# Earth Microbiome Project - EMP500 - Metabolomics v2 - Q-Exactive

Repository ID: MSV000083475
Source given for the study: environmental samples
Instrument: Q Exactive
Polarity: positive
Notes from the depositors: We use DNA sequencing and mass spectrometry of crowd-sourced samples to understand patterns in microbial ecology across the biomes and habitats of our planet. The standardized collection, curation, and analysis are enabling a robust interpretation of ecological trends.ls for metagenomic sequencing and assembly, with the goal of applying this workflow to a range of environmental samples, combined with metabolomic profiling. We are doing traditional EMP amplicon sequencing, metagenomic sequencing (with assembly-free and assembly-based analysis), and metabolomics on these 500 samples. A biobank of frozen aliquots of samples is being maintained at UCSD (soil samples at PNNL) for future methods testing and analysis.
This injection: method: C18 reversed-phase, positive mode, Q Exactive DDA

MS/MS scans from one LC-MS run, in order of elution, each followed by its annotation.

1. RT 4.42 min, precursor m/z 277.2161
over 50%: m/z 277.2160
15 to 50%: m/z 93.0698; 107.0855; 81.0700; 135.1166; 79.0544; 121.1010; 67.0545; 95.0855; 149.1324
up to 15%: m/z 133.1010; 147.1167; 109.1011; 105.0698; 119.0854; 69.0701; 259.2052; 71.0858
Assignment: The ion is C18H29O2+.
Assigned peaks: 67.0545 = C5H7+; 69.0701 = C5H9+; 71.0858 = C5H11+; 79.0544 = C6H7+; 81.0700 = C6H9+; 93.0698 = C7H9+; 95.0855 = C7H11+; 105.0698 = C8H9+; 107.0855 = C8H11+; 109.1011 = C8H13+; 119.0854 = C9H11+; 149.1324 = C11H17+; 259.2052 = C18H27O+; 277.2160 = C18H29O2+ precursor

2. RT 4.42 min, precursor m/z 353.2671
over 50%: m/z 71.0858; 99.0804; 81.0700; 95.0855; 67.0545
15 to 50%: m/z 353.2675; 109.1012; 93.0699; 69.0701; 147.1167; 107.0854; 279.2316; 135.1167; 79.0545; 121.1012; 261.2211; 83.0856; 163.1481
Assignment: The ion is C21H37O4+.
Assigned peaks: 67.0545 = C5H7+; 69.0701 = C5H9+; 71.0858 = C5H11+; 79.0545 = C6H7+; 81.0700 = C6H9+; 83.0856 = C6H11+; 93.0699 = C7H9+; 95.0855 = C7H11+; 99.0804 = C6H11O+; 107.0854 = C8H11+; 109.1012 = C8H13+; 163.1481 = C12H19+; 261.2211 = C18H29O+; 279.2316 = C18H31O2+; 353.2675 = C21H37O4+ precursor

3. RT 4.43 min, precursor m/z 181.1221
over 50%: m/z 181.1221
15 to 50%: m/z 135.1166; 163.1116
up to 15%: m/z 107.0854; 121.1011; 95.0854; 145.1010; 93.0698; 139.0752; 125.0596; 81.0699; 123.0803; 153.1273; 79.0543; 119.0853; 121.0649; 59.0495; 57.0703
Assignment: Neutral formula C11H16O2 ([M+H]+); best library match Dihydroactinidiolide, SMILES CC1(C)CCCC2(C)OC(=O)C=C12. Compound class: Organoheterocyclic compounds > Benzofurans.
Assigned peaks: 57.0703 = C4H9+; 59.0495 = C3H7O+; 79.0543 = C6H7+; 81.0699 = C6H9+; 93.0698 = C7H9+; 95.0854 = C7H11+; 107.0854 = C8H11+; 119.0853 = C9H11+; 121.0649 = C8H9O+; 123.0803 = C8H11O+; 125.0596 = C7H9O2+; 139.0752 = C8H11O2+; 145.1010 = C11H13+; 153.1273 = C10H17O+; 163.1116 = C11H15O+; 181.1221 = C11H17O2+ precursor

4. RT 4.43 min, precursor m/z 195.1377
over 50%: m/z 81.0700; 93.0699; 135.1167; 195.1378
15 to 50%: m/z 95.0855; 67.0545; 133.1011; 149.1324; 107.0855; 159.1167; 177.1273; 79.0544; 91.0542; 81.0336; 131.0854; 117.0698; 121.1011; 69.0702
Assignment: The ion is C12H19O2+.
Assigned peaks: 67.0545 = C5H7+; 69.0702 = C5H9+; 79.0544 = C6H7+; 81.0336 = C5H5O+; 81.0700 = C6H9+; 91.0542 = C7H7+; 93.0699 = C7H9+; 95.0855 = C7H11+; 107.0855 = C8H11+; 117.0698 = C9H9+; 131.0854 = C10H11+; 149.1324 = C11H17+; 159.1167 = C12H15+; 177.1273 = C12H17O+; 195.1378 = C12H19O2+ precursor

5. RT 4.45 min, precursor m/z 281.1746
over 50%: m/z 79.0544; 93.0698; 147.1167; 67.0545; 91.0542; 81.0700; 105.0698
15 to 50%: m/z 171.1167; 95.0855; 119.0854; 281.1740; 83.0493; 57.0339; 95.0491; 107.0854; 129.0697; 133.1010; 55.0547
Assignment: The ion is C16H25O4+.
Assigned peaks: 55.0547 = C4H7+; 57.0339 = C3H5O+; 67.0545 = C5H7+; 79.0544 = C6H7+; 81.0700 = C6H9+; 83.0493 = C5H7O+; 91.0542 = C7H7+; 93.0698 = C7H9+; 95.0491 = C6H7O+; 95.0855 = C7H11+; 105.0698 = C8H9+; 107.0854 = C8H11+; 119.0854 = C9H11+; 129.0697 = C10H9+; 171.1167 = C13H15+; 281.1740 = C16H25O4+ precursor

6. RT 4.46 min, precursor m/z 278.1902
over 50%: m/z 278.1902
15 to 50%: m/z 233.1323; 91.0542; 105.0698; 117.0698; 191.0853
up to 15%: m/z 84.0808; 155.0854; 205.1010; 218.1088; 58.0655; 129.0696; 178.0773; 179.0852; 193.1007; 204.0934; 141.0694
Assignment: C20H23N, seen as [M+H]+. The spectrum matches Amitriptyline, CN(C)CCC=C1c2ccccc2CCc2ccccc21 (MSI level 2). (Dibenzocycloheptenes).
Assigned peaks: 58.0655 = C3H8N+ dimethyliminium; 84.0808 = C5H10N+; 91.0542 = C7H7+ benzyl/tropylium; 105.0698 = C8H9+; 117.0698 = C9H9+; 129.0696 = C10H9+; 141.0694 = C11H9+; 155.0854 = C12H11+; 179.0852 = C14H11+; 191.0853 = C15H11+; 193.1007 = C15H13+; 205.1010 = C16H13+ from *C=C1c2ccccc2CCc2ccccc21; 218.1088 = C17H14+•; 233.1323 = C18H17+; 278.1902 = C20H24N+ precursor

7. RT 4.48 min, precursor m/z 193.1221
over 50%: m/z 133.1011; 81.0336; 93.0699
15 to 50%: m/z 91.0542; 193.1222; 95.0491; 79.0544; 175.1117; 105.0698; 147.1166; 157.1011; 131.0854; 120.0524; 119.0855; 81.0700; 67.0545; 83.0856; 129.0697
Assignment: The ion is C12H17O2+.
Assigned peaks: 67.0545 = C5H7+; 79.0544 = C6H7+; 81.0336 = C5H5O+; 81.0700 = C6H9+; 83.0856 = C6H11+; 91.0542 = C7H7+; 93.0699 = C7H9+; 95.0491 = C6H7O+; 105.0698 = C8H9+; 119.0855 = C9H11+; 129.0697 = C10H9+; 131.0854 = C10H11+; 157.1011 = C12H13+; 175.1117 = C12H15O+; 193.1222 = C12H17O2+ precursor

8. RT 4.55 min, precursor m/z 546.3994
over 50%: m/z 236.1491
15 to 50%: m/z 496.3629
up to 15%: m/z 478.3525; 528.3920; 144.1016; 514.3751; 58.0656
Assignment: C29H56NO8+ fits the precursor and fragments; [M+H]+ of C29H55NO8. Structure not assigned.
Assigned peaks: 58.0656 = C3H8N+; 144.1016 = C7H14NO2+; 236.1491 = C10H22NO5+; 478.3525 = C28H48NO5+; 496.3629 = C28H50NO6+; 514.3751 = C28H52NO7+

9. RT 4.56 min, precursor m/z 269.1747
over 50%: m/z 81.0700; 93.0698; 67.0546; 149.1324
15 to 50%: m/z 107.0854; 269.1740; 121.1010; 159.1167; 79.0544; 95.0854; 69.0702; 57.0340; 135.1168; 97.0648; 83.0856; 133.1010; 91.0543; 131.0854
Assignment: The ion is C15H25O4+.
Assigned peaks: 57.0340 = C3H5O+; 67.0546 = C5H7+; 69.0702 = C5H9+; 79.0544 = C6H7+; 81.0700 = C6H9+; 83.0856 = C6H11+; 91.0543 = C7H7+; 93.0698 = C7H9+; 95.0854 = C7H11+; 97.0648 = C6H9O+; 107.0854 = C8H11+; 131.0854 = C10H11+; 149.1324 = C11H17+; 159.1167 = C12H15+; 269.1740 = C15H25O4+ precursor

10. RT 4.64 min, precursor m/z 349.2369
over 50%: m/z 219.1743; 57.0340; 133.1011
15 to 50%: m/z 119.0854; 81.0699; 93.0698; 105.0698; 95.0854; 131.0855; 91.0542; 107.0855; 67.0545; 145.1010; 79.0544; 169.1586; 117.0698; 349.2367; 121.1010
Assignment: The ion is C21H33O4+.
Assigned peaks: 57.0340 = C3H5O+; 67.0545 = C5H7+; 79.0544 = C6H7+; 81.0699 = C6H9+; 91.0542 = C7H7+; 93.0698 = C7H9+; 95.0854 = C7H11+; 105.0698 = C8H9+; 107.0855 = C8H11+; 117.0698 = C9H9+; 119.0854 = C9H11+; 131.0855 = C10H11+; 145.1010 = C11H13+; 169.1586 = C11H21O+; 219.1743 = C15H23O+; 349.2367 = C21H33O4+ precursor

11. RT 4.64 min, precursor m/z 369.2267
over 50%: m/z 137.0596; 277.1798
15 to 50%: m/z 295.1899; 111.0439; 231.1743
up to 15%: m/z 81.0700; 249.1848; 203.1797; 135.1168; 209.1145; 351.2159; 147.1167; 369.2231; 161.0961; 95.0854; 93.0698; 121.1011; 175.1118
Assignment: The ion is C20H33O6+.
Assigned peaks: 81.0700 = C6H9+; 93.0698 = C7H9+; 95.0854 = C7H11+; 111.0439 = C6H7O2+; 137.0596 = C8H9O2+; 161.0961 = C11H13O+; 175.1118 = C12H15O+; 203.1797 = C15H23+; 231.1743 = C16H23O+; 249.1848 = C16H25O2+; 277.1798 = C17H25O3+; 295.1899 = C17H27O4+; 351.2159 = C20H31O5+; 369.2231 = C20H33O6+ precursor

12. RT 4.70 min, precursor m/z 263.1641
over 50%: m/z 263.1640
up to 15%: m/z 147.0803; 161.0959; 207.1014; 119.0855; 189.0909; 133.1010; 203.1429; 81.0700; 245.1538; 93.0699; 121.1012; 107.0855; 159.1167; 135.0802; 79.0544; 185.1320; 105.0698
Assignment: The ion is C16H23O3+.
Assigned peaks: 79.0544 = C6H7+; 81.0700 = C6H9+; 93.0699 = C7H9+; 105.0698 = C8H9+; 107.0855 = C8H11+; 119.0855 = C9H11+; 135.0802 = C9H11O+; 147.0803 = C10H11O+; 159.1167 = C12H15+; 161.0959 = C11H13O+; 185.1320 = C14H17+; 189.0909 = C12H13O2+; 203.1429 = C14H19O+; 207.1014 = C12H15O3+; 245.1538 = C16H21O2+; 263.1640 = C16H23O3+ precursor

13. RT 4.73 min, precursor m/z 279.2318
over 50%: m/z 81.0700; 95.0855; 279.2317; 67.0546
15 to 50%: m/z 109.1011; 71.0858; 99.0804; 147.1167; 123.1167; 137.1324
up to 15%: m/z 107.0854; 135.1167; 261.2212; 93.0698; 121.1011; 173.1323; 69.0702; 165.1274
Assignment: The ion is C18H31O2+. Class: Fatty Acyls.
Assigned peaks: 67.0546 = C5H7+; 69.0702 = C5H9+; 71.0858 = C5H11+; 81.0700 = C6H9+; 93.0698 = C7H9+; 95.0855 = C7H11+; 99.0804 = C6H11O+; 107.0854 = C8H11+; 109.1011 = C8H13+; 123.1167 = C9H15+; 137.1324 = C10H17+; 165.1274 = C11H17O+; 261.2212 = C18H29O+; 279.2317 = C18H31O2+ precursor

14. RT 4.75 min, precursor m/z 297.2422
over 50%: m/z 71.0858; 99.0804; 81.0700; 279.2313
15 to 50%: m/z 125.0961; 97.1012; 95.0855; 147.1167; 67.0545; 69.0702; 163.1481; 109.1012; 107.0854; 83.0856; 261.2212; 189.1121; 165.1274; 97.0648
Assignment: The ion is C18H33O3+.
Assigned peaks: 67.0545 = C5H7+; 69.0702 = C5H9+; 71.0858 = C5H11+; 81.0700 = C6H9+; 83.0856 = C6H11+; 95.0855 = C7H11+; 97.0648 = C6H9O+; 97.1012 = C7H13+; 99.0804 = C6H11O+; 107.0854 = C8H11+; 109.1012 = C8H13+; 125.0961 = C8H13O+; 163.1481 = C12H19+; 165.1274 = C11H17O+; 261.2212 = C18H29O+; 279.2313 = C18H31O2+

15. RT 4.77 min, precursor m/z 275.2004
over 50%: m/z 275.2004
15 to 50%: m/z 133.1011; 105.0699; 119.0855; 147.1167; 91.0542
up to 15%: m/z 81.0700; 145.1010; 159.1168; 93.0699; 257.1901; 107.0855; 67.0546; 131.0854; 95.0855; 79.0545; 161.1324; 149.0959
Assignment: The ion is C18H27O2+. Class: Fatty Acyls.
Assigned peaks: 67.0546 = C5H7+; 79.0545 = C6H7+; 81.0700 = C6H9+; 91.0542 = C7H7+; 93.0699 = C7H9+; 95.0855 = C7H11+; 105.0699 = C8H9+; 107.0855 = C8H11+; 119.0855 = C9H11+; 131.0854 = C10H11+; 145.1010 = C11H13+; 149.0959 = C10H13O+; 159.1168 = C12H15+; 161.1324 = C12H17+; 257.1901 = C18H25O+; 275.2004 = C18H27O2+ precursor

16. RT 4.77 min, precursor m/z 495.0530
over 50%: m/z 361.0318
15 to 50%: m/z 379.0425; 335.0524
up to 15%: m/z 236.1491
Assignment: [M+Na]+ of C22H16O12: Fumarprotocetraric Acid, Cc1cc(O)c(C=O)c2c1C(=O)Oc1c(COC(=O)C=CC(=O)O)c(O)c(C(=O)O)c(C)c1O2. Class: Depsides and depsidones.
Possible structures for C22H16O12 [M+Na]+ (probability): Fumarprotocetraric Acid, Cc1cc(O)c(C=O)c2c1C(=O)Oc1c(COC(=O)C=CC(=O)O)c(O)c(C(=O)O)c(C)c1O2, p=93%; Cc1cc(O)c(C=O)c2c1C(=O)Oc1c(CC(=O)OC=CC(=O)O)c(O)c(C(=O)O)c(C)c1O2, p=5%; other, p=2%
Assigned peaks: 335.0524 = C17H12NaO6+; 361.0318 = C18H10NaO7+; 379.0425 = C18H12NaO8+

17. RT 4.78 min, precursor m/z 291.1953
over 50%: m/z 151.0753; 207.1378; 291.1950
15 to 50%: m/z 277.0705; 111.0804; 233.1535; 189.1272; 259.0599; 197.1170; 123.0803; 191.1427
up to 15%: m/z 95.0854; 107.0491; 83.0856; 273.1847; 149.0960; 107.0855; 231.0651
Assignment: The ion is C18H27O3+.
Assigned peaks: 83.0856 = C6H11+; 95.0854 = C7H11+; 107.0491 = C7H7O+; 107.0855 = C8H11+; 111.0804 = C7H11O+; 123.0803 = C8H11O+; 149.0960 = C10H13O+; 151.0753 = C9H11O2+; 189.1272 = C13H17O+; 191.1427 = C13H19O+; 197.1170 = C11H17O3+; 207.1378 = C13H19O2+; 233.1535 = C15H21O2+; 273.1847 = C18H25O2+; 291.1950 = C18H27O3+ precursor

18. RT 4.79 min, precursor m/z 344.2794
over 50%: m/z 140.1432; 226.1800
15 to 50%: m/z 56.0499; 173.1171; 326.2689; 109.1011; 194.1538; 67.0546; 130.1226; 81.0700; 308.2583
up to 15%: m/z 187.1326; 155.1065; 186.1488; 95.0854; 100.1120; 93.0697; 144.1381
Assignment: The ion is C19H38NO4+.
Assigned peaks: 56.0499 = C3H6N+; 67.0546 = C5H7+; 81.0700 = C6H9+; 93.0697 = C7H9+; 95.0854 = C7H11+; 100.1120 = C6H14N+; 109.1011 = C8H13+; 130.1226 = C7H16NO+; 140.1432 = C9H18N+; 144.1381 = C8H18NO+; 155.1065 = C9H15O2+; 173.1171 = C9H17O3+; 186.1488 = C10H20NO2+; 187.1326 = C10H19O3+; 226.1800 = C13H24NO2+; 308.2583 = C19H34NO2+; 326.2689 = C19H36NO3+

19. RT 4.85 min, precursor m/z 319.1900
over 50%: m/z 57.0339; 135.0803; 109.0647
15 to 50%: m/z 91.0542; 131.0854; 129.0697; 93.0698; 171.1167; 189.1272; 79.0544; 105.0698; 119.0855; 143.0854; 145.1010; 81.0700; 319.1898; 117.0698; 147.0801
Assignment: The ion is C19H27O4+.
Assigned peaks: 57.0339 = C3H5O+; 79.0544 = C6H7+; 81.0700 = C6H9+; 91.0542 = C7H7+; 93.0698 = C7H9+; 105.0698 = C8H9+; 109.0647 = C7H9O+; 117.0698 = C9H9+; 119.0855 = C9H11+; 129.0697 = C10H9+; 131.0854 = C10H11+; 135.0803 = C9H11O+; 143.0854 = C11H11+; 145.1010 = C11H13+; 147.0801 = C10H11O+; 171.1167 = C13H15+; 189.1272 = C13H17O+; 319.1898 = C19H27O4+ precursor

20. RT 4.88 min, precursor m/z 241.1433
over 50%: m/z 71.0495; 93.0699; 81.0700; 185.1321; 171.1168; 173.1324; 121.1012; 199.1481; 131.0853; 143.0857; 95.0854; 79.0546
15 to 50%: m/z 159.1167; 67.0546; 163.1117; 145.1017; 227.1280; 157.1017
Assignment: The ion is C13H21O4+.
Assigned peaks: 67.0546 = C5H7+; 71.0495 = C4H7O+; 79.0546 = C6H7+; 81.0700 = C6H9+; 93.0699 = C7H9+; 95.0854 = C7H11+; 131.0853 = C10H11+; 143.0857 = C11H11+; 145.1017 = C11H13+; 157.1017 = C12H13+; 159.1167 = C12H15+; 163.1117 = C11H15O+; 227.1280 = C12H19O4+
